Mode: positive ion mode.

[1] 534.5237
strong (>30%): 264.269 [C18H34N+] 534.524 [C35H68NO2+ (precursor)]
medium (5-30%): 252.268 [C17H34N+] 282.279 [C18H36NO+] 429.373 516.514 [C35H66NO+ loss of H2O]
weak (<5%): 165.091 504.515
ID: Ion formula C35H68NO2+; adduct and structure open. Class: Sphingolipids. RT = 424 s

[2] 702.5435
strong (>30%): 313.274 [C19H37O3+] 339.290 [C21H39O3+] 390.277 [C20H41NO4P+] 702.542 [C39H77NO7P+ (precursor)]
medium (5-30%): 364.262 561.524 [C37H69O3+]
weak (<5%): 279.268 292.300 [C20H38N+] 436.283 [C21H43NO6P+] 462.297 [C23H45NO6P+] 610.586 684.532 [C39H75NO6P+ loss of H2O]
ID: Ion formula C39H77NO7P+; adduct and structure open. Class: Glycerophospholipids. RT = 427 s

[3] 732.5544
strong (>30%): 184.073 313.274 [C19H37O3+] 339.290 [C21H39O3+] 591.534 [C38H71O4+] 702.539 [C39H77NO7P+ loss of CH2O]
medium (5-30%): 364.261 [C18H39NO4P+] 390.277 561.526 [C37H69O3+]
weak (<5%): 185.076 292.301 [C20H38N+]
ID: Ion formula C40H79NO8P+; adduct and structure open. Class: Glycerophospholipids. RT = 427 s

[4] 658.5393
strong (>30%): 337.274 [C21H37O3+] 573.489 [C37H65O4+ loss of C4H7NO] 611.591 641.513 [C41H69O5+ loss of NH3] 658.538 [C41H72NO5+ (precursor)]
medium (5-30%): 269.228 [C20H29+] 287.237 [C20H31O+] 311.260 [C19H35O3+] 313.271 335.257 [C21H35O3+] 339.290 [C21H39O3+] 361.275 [C23H37O3+] 561.513 574.486 [C36H64NO4+ loss of C5H8O] 574.520 [C37H68NO3+ loss of C4H4O2] 584.557 591.501 608.524 [C37H70NO5+ loss of C4H2] 611.537 611.558 623.505 [C41H67O4+ loss of H2O + NH3]
weak (<5%): 189.163 203.180 [C15H23+] 309.244 387.289 [C25H39O3+] 566.546 610.592
ID: Ion formula C41H72NO5+; adduct and structure open. Class: Glycerolipids. RT = 430 s

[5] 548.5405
strong (>30%): 264.269 [C18H34N+] 548.540 [C36H70NO2+ (precursor)]
medium (5-30%): 252.269 [C17H34N+] 282.279 [C18H36NO+] 530.528 [C36H68NO+ loss of H2O]
weak (<5%): 518.530
ID: Ion formula C36H70NO2+; adduct and structure open. Class: Sphingolipids. RT = 441 s

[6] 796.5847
strong (>30%): 605.552 [C39H73O4+] 655.567 [C43H75O4+] 796.593 [C45H83NO8P+ (precursor)]
medium (5-30%): 746.573 [C41H81NO8P+ loss of C4H2]
weak (<5%): 184.073
ID: Formula only (level 4): ion C45H83NO8P+; adduct uncertain. RT = 445 s

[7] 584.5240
strong (>30%): 311.258 [C19H35O3+] 313.274 [C19H37O3+] 549.488 [C35H65O4+ loss of H2O + NH3] 584.525 [C35H70NO5+ (precursor)]
medium (5-30%): 264.269 [C18H34N+] 265.272 285.242 [C17H33O3+] 339.289 [C21H39O3+] 567.496 [C35H67O5+ loss of NH3]
weak (<5%): 567.552
ID: [M+NH4]+ of DG 16:0_16:1, C35H66O5 (rule-based lipid annotation). Chain lengths come from the fragments; sn-positions and double-bond positions are open. RT = 447 s

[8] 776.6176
strong (>30%): 776.611 [C43H87NO8P+ (precursor)]
medium (5-30%): 184.073 385.274 [C25H37O3+] 392.292 [C20H43NO4P+] 734.573 [C40H81NO8P+ loss of C3H6]
weak (<5%): 313.275 537.523 [C35H69O3+] 549.486 [C35H65O4+] 555.534 588.533 593.551 [C38H73O4+] 635.539 [C36H76O6P+] 641.514 [C34H74O8P+] 663.496 [C36H72O8P+] 733.512 774.163
ID: [M+H]+ of PC 35:0, C43H86NO8P (rule-based lipid annotation). Sum composition; the individual chains are not resolved. RT = 448 s

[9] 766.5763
strong (>30%): 766.575 [C44H81NO7P+ (precursor)]
medium (5-30%): 339.290 [C21H39O3+] 361.274 [C23H37O3+] 406.308 [C21H45NO4P+] 625.553 [C42H73O3+] 684.556
weak (<5%): 184.073 203.180 269.227 308.332 [C21H42N+] 311.238 321.315 385.273 389.303 [C25H41O3+] 484.283 [C25H43NO6P+] 649.522 [C43H69O4+] 667.531 748.567 [C44H79NO6P+ loss of H2O] 764.155
ID: Ion formula C44H81NO7P+; adduct and structure open. Class: Glycerophospholipids. RT = 450 s

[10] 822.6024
strong (>30%): 681.582 [C45H77O4+] 766.576 [C44H81NO7P+ loss of C3H4O]
medium (5-30%): 184.073 361.275 [C23H37O3+] 406.309 763.583 764.609
weak (<5%): 395.353 625.553 [C42H73O3+] 639.587
ID: Ion formula C47H85NO8P+; adduct and structure open. Class: Glycerophospholipids. RT = 451 s

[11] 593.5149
strong (>30%): 575.503 [C37H67O4+ loss of H2O]
medium (5-30%): 313.274 [C19H37O3+] 337.272 [C21H37O3+] 593.513 [C37H69O5+ (precursor)]
ID: Ion C37H69O5+, likely [M+H]+ of C37H68O5; structure open. Class: Glycerolipids. RT = 454 s

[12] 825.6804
strong (>30%): 184.073 746.610 [C45H83N2O4P+•] 813.620
medium (5-30%): 641.548 642.553 683.597 765.545 766.556 813.683
weak (<5%): 185.075 619.564 684.602
ID: Level 4: C48H94N2O6P+. RT = 458 s

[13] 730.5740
strong (>30%): 339.289 [C21H39O3+] 392.292 [C20H43NO4P+] 730.573 [C41H81NO7P+ (precursor)]
medium (5-30%): 462.297 [C23H45NO6P+] 589.555 [C39H73O3+]
weak (<5%): 294.316 [C20H40N+] 307.300 [C21H39O+] 367.321 [C23H43O3+] 691.526 712.563 [C41H79NO6P+ loss of H2O] 726.541 728.261
ID: Ion formula C41H81NO7P+; adduct and structure open. Class: Glycerophospholipids. RT = 460 s

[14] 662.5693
strong (>30%): 313.274 [C19H37O3+] 339.289 [C21H39O3+] 363.289 [C23H39O3+] 551.501 [C35H67O4+] 627.534 [C41H71O4+ loss of H2O + NH3] 645.544 [C41H73O5+ loss of NH3] 662.571 [C41H76NO5+ (precursor)]
medium (5-30%): 289.252 [C20H33O+] 337.273 [C21H37O3+] 365.304 [C23H41O3+] 389.304 [C25H41O3+]
weak (<5%): 239.236 271.241 [C20H31+] 315.269 [C22H35O+] 335.257 [C21H35O3+] 367.320 [C23H43O3+] 586.540 [C35H72NO5+ loss of C6H4]
ID: Fragments are those of a diacylglycerol. Mass fits DG 38:4, C41H72O5, as [M+NH4]+. RT = 470 s

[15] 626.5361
strong (>30%): 353.268 [C21H37O4+] 355.284 [C21H39O4+] 626.533 [C37H72NO6+ (precursor)]
medium (5-30%): 327.252 [C19H35O4+] 381.300 [C23H41O4+] 521.455 [C33H61O4+] 549.486 [C35H65O4+ loss of C2H7NO2] 589.519 591.494 624.553
weak (<5%): 237.221 [C16H29O+] 327.287 337.273 [C21H37O3+] 339.290 383.315 [C23H43O4+] 409.330 [C25H45O4+] 604.602 609.512 [C37H69O6+ loss of NH3]
ID: Ion C37H72NO6+, likely [M+NH4]+ of C37H68O6; structure open. Class: Glycerolipids. RT = 472 s

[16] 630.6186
strong (>30%): 264.268 [C18H34N+] 630.616 [C42H80NO2+ (precursor)]
medium (5-30%): 282.278 [C18H36NO+] 353.268 355.283 549.485 612.606 [C42H78NO+ loss of H2O] 626.534
weak (<5%): 252.267 354.270 381.301 521.453 591.496 600.603
ID: Ion formula C42H80NO2+; adduct and structure open. Class: Sphingolipids. RT = 473 s

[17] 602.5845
strong (>30%): 264.269 [C18H34N+] 576.571 [C38H74NO2+ loss of C2H2] 580.530 602.585 [C40H76NO2+ (precursor)]
medium (5-30%): 252.269 [C17H34N+] 282.279 [C18H36NO+] 313.275 [C22H35N+•] 337.275 339.291 371.055 594.579
weak (<5%): 195.037 546.554 562.522 584.577 [C40H74NO+ loss of H2O]
ID: Precursor ion composition C40H76NO2+; no structure assigned. RT = 479 s

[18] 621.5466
strong (>30%): 603.535 [C39H71O4+ loss of H2O] 621.545 [C39H73O5+ (precursor)]
medium (5-30%): 262.254 339.290 [C21H39O3+] 602.590
ID: Ion C39H73O5+, likely [M+H]+ of C39H72O5; structure open. Class: Glycerolipids. RT = 482 s

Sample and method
Source: Rattus norvegicus
Preparation in this study: Lipid extraction from supraspinatus muscle.
Study design: Rats received bilateral rotator cuff tears of the supraspinatus muscle. Muscle lipidomes were profiled at 0, 10, 30 and 60 days after surgery to follow changes over time.
This injection: health: rotator cuff tear; time: 30 days after surgery; material: supraspinatus muscle; setting: left shoulder
Dataset: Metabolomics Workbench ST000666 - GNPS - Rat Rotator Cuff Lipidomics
Tags: Metabolomics Workbench, ST000666, MS analysis
